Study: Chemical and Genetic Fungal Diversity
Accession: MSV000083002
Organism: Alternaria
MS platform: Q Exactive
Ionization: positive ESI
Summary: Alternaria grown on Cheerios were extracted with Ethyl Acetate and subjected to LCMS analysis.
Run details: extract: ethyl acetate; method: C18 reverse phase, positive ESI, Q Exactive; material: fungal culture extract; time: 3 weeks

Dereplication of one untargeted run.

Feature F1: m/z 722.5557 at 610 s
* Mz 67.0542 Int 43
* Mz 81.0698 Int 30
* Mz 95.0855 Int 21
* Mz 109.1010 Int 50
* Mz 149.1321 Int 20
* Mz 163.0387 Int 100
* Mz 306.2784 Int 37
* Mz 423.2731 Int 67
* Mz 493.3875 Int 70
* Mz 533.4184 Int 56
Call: The ion is C42H76NO8+. Class: Glycerolipids.
Annotated peaks: 67.0542 C5H7+ | 81.0698 C6H9+ | 95.0855 C7H11+ | 109.1010 C8H13+ | 149.1321 C11H17+ | 163.0387 C9H7O3+ | 306.2784 C20H36NO+ | 423.2731 C24H39O6+ | 493.3875 C30H53O5+ | 533.4184 C33H57O5+ (C9H19NO3 lost)

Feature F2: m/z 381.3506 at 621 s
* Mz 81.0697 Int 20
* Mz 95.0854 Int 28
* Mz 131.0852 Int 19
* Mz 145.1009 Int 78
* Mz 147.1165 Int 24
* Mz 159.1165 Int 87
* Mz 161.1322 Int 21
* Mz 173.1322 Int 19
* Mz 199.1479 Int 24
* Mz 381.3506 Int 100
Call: The ion is C28H45+. Class: Steroids and steroid derivatives.
Annotated peaks: 81.0697 C6H9+ | 95.0854 C7H11+ | 131.0852 C10H11+ | 145.1009 C11H13+ | 147.1165 C11H15+ | 159.1165 C12H15+ | 161.1322 C12H17+ | 173.1322 C13H17+ | 199.1479 C15H19+ (C13H26 lost) | 381.3506 precursor

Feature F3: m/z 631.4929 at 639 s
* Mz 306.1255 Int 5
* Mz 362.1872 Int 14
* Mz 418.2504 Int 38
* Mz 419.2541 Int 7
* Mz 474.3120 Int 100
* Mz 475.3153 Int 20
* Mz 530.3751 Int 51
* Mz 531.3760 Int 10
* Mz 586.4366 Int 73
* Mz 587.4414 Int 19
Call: Unknown.

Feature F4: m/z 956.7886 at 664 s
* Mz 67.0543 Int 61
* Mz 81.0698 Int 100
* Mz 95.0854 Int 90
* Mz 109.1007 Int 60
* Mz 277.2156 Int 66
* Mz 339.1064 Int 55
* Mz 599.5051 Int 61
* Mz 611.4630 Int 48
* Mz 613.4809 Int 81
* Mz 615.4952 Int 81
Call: The ion is C57H107NNaO8+. This ion alone may not settle the call.
Annotated peaks: 67.0543 C5H7+ | 81.0698 C6H9+ | 95.0854 C7H11+ | 109.1007 C8H13+ | 277.2156 C18H29O2+ | 611.4630 C37H64NaO5+ | 613.4809 C37H66NaO5+

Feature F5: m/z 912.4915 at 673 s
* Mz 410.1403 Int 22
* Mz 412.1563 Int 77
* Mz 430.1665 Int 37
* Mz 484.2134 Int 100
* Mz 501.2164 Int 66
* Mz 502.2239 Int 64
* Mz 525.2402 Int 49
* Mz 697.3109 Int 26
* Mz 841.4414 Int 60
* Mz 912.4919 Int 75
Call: No confident match or formula.

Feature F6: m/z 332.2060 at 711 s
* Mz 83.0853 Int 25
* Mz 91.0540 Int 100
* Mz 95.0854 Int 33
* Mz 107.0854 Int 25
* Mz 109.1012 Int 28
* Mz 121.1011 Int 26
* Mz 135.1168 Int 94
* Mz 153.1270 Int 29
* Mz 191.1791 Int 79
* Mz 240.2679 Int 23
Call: Best ion formula, uncertain: C16H30NO6+.
Annotated peaks: 83.0853 C6H11+ | 91.0540 C7H7+ | 95.0854 C7H11+ | 107.0854 C8H11+ | 109.1012 C8H13+ | 121.1011 C9H13+ | 135.1168 C10H15+ (C6H15NO6 lost) | 153.1270 C10H17O+ (C6H13NO5 lost) | 191.1791 C14H23+ (C2H7NO6 lost)
